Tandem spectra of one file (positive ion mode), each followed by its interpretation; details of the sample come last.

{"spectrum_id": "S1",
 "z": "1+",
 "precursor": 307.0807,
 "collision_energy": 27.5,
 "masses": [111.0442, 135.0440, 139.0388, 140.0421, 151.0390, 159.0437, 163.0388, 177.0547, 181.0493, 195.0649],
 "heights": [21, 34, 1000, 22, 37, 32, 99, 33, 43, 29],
 "label": ["C6H7O2+ loss of C9H8O5", "C8H7O2+ loss of C7H8O5", "C7H7O3+ loss of C8H8O4", "", "C8H7O3+ loss of C7H8O4", "C10H7O2+ loss of C5H8O5", "C9H7O3+ loss of C6H8O4", "C10H9O3+ loss of C5H6O4", "C9H9O4+ (*C1Oc2cc(O)cc(O)c2CC1O)", "C10H11O4+ loss of C5H4O3"]}
[M+H]+, C15H14O7, Oc1cc(O)c2c(c1)OC(c1cc(O)c(O)c(O)c1)C(O)C2, Epigallocatechin [level 2]. Class: Phenylpropanoids and polyketides > Flavonoids.

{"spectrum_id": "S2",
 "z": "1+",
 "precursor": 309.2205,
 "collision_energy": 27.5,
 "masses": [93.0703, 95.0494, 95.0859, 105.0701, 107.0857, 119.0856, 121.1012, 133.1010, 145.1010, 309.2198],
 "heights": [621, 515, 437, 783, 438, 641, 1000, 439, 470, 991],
 "label": ["C7H9+", "C6H7O+", "C7H11+", "C8H9+", "C8H11+", "C9H11+ loss of C13H18O", "C9H13+ loss of C13H16O", "C10H13+ loss of C12H16O", "C11H13+ loss of C11H16O", "C22H29O+ precursor"]}
Ion formula C22H29O+; adduct and structure open. Estimated probability 0.97.

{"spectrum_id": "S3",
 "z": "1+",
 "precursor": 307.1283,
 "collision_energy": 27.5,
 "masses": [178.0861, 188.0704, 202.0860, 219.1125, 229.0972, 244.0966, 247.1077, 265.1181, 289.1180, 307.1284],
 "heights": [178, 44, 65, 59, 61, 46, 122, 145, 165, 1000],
 "label": ["C10H12NO2+ loss of C5H7NO3", "C11H10NO2+ loss of C4H9NO3", "C12H12NO2+ loss of C3H7NO3", "C12H15N2O2+ loss of C3H4O3", "C13H13N2O2+ loss of C2H6O3", "C14H14NO3+ loss of CH5NO2", "C13H15N2O3+ loss of C2H4O2", "C13H17N2O4+ loss of C2H2O", "C15H17N2O4+ loss of H2O", "C15H19N2O5+ precursor"]}
Ion formula C15H19N2O5+; adduct and structure open. Estimated probability 0.98.

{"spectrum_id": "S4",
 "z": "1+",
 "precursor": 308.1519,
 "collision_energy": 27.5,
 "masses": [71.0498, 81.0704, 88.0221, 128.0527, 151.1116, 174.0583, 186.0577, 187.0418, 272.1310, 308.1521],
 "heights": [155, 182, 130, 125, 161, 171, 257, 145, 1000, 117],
 "label": ["C4H7O+", "C6H9+", "C3H6NS+", "C6H10NS+ loss of C7H16O5", "C10H15O+ loss of C3H11NO4S", "C7H12NO2S+ loss of C6H14O3", "", "", "C13H22NO3S+ loss of 2 H2O", "C13H26NO5S+ precursor"]}
Likely formula C13H25NO5S ([M+H]+, ion C13H26NO5S+). Likely class: Carboxylic acids and derivatives. Estimated probability 0.96.

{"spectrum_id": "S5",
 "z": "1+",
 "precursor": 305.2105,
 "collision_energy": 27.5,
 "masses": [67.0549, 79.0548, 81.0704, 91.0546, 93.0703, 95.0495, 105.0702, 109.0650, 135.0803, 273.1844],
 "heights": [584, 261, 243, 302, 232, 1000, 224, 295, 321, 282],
 "label": ["C5H7+", "C6H7+", "C6H9+", "C7H7+", "C7H9+", "C6H7O+", "C8H9+", "C7H9O+ loss of C12H20O2", "C9H11O+ loss of C10H18O2", "C18H25O2+ loss of CH4O"]}
Ion formula C19H29O3+; adduct and structure open. Estimated probability 1.00.

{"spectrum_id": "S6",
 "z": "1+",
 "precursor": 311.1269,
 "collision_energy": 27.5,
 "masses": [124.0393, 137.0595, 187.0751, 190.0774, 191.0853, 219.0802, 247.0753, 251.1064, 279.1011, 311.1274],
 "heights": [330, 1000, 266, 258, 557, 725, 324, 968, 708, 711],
 "label": ["", "C8H9O2+ loss of C11H10O2", "C12H11O2+ loss of C7H8O2", "C15H10+•", "C15H11+ loss of C4H8O4", "C16H11O+ loss of C3H8O3", "C17H11O2+ loss of C2H8O2", "C17H15O2+ loss of C2H4O2", "C18H15O3+ loss of CH4O", "C19H19O4+ precursor"]}
Ion formula C19H19O4+; adduct and structure open. Estimated probability 1.00.

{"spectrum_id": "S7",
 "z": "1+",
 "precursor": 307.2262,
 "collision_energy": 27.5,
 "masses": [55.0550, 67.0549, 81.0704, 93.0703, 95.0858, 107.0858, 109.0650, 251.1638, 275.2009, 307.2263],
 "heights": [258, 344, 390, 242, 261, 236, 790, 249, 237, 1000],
 "label": ["C4H7+", "C5H7+", "C6H9+", "C7H9+", "C7H11+", "C8H11+", "C7H9O+ loss of C12H22O2", "C15H23O3+ loss of C4H8", "C18H27O2+ loss of CH4O", "C19H31O3+ precursor"]}
Ion formula C19H31O3+; adduct and structure open. Estimated probability 1.00.

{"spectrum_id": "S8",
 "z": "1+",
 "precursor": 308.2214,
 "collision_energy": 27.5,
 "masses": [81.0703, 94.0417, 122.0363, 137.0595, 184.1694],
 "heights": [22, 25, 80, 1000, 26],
 "label": ["C6H9+", "", "", "C8H9O2+ loss of C10H21NO", "C11H22NO+ loss of C7H8O2"]}
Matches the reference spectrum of Dihydrocapsaicin. Formula C18H29NO3, ion [M+H]+, structure COc1cc(CNC(=O)CCCCCCC(C)C)ccc1O. Alternative with the same formula: n-vanillyldecanamide (CCCCCCCCCC(=O)NCc1ccc(O)c(OC)c1). Compound class: Phenols. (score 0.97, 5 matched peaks).

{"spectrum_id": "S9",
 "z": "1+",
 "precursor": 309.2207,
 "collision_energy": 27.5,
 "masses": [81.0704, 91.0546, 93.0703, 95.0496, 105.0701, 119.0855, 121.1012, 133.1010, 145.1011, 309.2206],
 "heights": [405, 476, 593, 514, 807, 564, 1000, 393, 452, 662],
 "label": ["C6H9+", "C7H7+", "C7H9+", "C6H7O+", "C8H9+", "C9H11+ loss of C13H18O", "C9H13+ loss of C13H16O", "C10H13+ loss of C12H16O", "C11H13+ loss of C11H16O", "C22H29O+ precursor"]}
Ion formula C22H29O+; adduct and structure open. Estimated probability 0.97.

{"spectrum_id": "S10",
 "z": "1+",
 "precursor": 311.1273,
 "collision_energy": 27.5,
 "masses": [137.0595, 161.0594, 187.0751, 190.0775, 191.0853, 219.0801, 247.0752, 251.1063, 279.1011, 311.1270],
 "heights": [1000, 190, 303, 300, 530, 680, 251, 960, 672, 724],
 "label": ["C8H9O2+ loss of C11H10O2", "C10H9O2+ loss of C9H10O2", "C12H11O2+ loss of C7H8O2", "C15H10+•", "C15H11+ loss of C4H8O4", "C16H11O+ loss of C3H8O3", "C17H11O2+ loss of C2H8O2", "C17H15O2+ loss of C2H4O2", "C18H15O3+ loss of CH4O", "C19H19O4+ precursor"]}
Ion formula C19H19O4+; adduct and structure open. Estimated probability 1.00.

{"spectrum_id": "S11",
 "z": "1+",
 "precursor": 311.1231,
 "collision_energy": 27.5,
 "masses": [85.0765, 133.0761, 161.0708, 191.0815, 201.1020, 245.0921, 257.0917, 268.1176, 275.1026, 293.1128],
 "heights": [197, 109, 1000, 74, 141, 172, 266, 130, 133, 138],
 "label": ["C4H9N2+", "C8H9N2+ loss of C6H10O6", "C9H9N2O+ loss of C5H10O5", "C10H11N2O2+ loss of C4H8O4", "C12H13N2O+ loss of C2H6O5", "C13H13N2O3+ loss of CH6O3", "C14H13N2O3+ loss of 3 H2O", "C13H18NO5+ loss of HNCO", "C14H15N2O4+ loss of 2 H2O", "C14H17N2O5+ loss of H2O"]}
Likely formula C14H18N2O6 ([M+H]+, ion C14H19N2O6+). Estimated probability 0.91.

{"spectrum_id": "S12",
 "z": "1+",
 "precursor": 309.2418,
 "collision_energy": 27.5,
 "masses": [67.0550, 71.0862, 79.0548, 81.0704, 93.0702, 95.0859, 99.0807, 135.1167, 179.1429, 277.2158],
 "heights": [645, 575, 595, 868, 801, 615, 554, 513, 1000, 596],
 "label": ["C5H7+", "C5H11+", "C6H7+", "C6H9+", "C7H9+", "C7H11+", "C6H11O+", "C10H15+ loss of C9H18O3", "C12H19O+ loss of C7H14O2", "C18H29O2+ loss of CH4O"]}
Ion formula C19H33O3+; adduct and structure open. Likely class: Fatty Acyls. Estimated probability 1.00.

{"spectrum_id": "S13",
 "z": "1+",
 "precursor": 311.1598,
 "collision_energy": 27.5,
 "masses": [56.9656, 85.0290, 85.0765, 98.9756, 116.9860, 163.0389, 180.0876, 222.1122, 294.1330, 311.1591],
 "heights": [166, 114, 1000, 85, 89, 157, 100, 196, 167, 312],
 "label": ["", "C4H5O2+", "C4H9N2+", "", "", "C9H7O3+ loss of C6H16N2O2", "", "C12H16NO3+ loss of C3H7NO2", "C15H20NO5+ loss of NH3", "C15H23N2O5+ precursor"]}
Best ion formula, uncertain: C15H23N2O5+. Estimated probability 0.61.

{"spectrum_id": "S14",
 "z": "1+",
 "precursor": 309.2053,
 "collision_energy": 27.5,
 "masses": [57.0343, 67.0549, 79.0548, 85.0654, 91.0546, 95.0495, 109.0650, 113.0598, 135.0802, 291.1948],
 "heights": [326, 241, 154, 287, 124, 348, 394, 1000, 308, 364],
 "label": ["C3H5O+", "C5H7+", "C6H7+", "C5H9O+", "C7H7+", "C6H7O+", "C7H9O+", "C6H9O2+ loss of C12H20O2", "C9H11O+ loss of C9H18O3", "C18H27O3+ loss of H2O"]}
Ion formula C18H29O4+; adduct and structure open. Estimated probability 0.97.

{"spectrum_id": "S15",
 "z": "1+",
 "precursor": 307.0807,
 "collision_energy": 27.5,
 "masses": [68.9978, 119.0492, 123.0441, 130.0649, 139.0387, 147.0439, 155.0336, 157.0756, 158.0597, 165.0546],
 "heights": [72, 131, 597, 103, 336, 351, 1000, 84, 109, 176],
 "label": ["C3HO2+", "C8H7O+ loss of C7H8O6", "C7H7O2+ loss of C8H8O5", "", "C7H7O3+ loss of C8H8O4", "C9H7O2+ loss of C6H8O5", "C7H7O4+ loss of C8H8O3", "", "", "C9H9O3+ loss of C6H6O4"]}
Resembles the [M+H]+ spectrum of 3`,4,4`,5,7-Pentahydroxyflavan (Oc1cc(O)c2c(c1)OC(c1ccc(O)c(O)c1)CC2O, m/z 291.0863); the precursor differs by +O. So [M+H]+ of C15H14O7. Treat the relationship as a lead only.

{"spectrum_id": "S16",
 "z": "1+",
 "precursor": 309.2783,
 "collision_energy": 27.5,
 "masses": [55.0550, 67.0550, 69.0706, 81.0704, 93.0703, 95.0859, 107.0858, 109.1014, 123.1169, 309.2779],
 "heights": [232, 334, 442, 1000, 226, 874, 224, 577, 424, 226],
 "label": ["C4H7+", "C5H7+", "C5H9+", "C6H9+", "C7H9+", "C7H11+", "C8H11+", "C8H13+", "C9H15+ loss of C11H22O2", "C20H37O2+ precursor"]}
Ion formula C20H37O2+; adduct and structure open. Likely class: Fatty Acyls. Estimated probability 1.00.

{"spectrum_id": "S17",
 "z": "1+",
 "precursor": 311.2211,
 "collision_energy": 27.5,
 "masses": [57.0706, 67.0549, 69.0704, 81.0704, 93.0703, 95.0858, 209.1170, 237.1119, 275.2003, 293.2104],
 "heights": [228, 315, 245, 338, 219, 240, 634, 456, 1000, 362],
 "label": ["C4H9+", "C5H7+", "C5H9+", "C6H9+", "C7H9+", "C7H11+", "C12H17O3+ loss of C6H14O", "", "C18H27O2+ loss of 2 H2O", "C18H29O3+ loss of H2O"]}
Ion formula C18H31O4+; adduct and structure open. Estimated probability 1.00.

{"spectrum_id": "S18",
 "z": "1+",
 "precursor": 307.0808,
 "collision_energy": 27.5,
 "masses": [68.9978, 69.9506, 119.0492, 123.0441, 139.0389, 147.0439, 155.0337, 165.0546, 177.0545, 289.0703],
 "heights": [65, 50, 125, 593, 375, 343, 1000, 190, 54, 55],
 "label": ["C3HO2+", "", "C8H7O+ loss of C7H8O6", "C7H7O2+ loss of C8H8O5", "C7H7O3+ loss of C8H8O4", "C9H7O2+ loss of C6H8O5", "C7H7O4+ loss of C8H8O3", "C9H9O3+ loss of C6H6O4", "C10H9O3+ loss of C5H6O4", ""]}
Level 3: related to the [M+H]+ ion of 3`,4,4`,5,7-Pentahydroxyflavan, Oc1cc(O)c2c(c1)OC(c1ccc(O)c(O)c1)CC2O, with +O (+15.9949 Da). Ion C15H15O7+, neutral C15H14O7. Reads as an extra oxygen (hydroxylated or oxidized form). The formula is firmer than the structure.

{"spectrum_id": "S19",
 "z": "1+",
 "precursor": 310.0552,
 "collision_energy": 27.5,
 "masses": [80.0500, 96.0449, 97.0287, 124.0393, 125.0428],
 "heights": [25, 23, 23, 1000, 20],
 "label": ["", "", "", "C6H6NO2+ loss of C7H6O6", ""]}
Formula only (level 4): ion C13H12NO8+; adduct uncertain.

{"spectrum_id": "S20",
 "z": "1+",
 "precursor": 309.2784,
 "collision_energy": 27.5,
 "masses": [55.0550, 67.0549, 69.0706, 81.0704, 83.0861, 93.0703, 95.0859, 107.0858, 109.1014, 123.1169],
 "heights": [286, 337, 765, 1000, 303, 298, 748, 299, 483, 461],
 "label": ["C4H7+", "C5H7+", "C5H9+", "C6H9+", "C6H11+", "C7H9+", "C7H11+", "C8H11+", "C8H13+", "C9H15+ loss of C11H22O2"]}
Ion formula C20H37O2+; adduct and structure open. Likely class: Fatty Acyls. Estimated probability 1.00.

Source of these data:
Species named by the depositors: Dioscorea bulbifera
Acquired on: Q Exactive
Data set: Reference metabolome of Dioscorea bulbifera, several tissues, redundant spectra removed
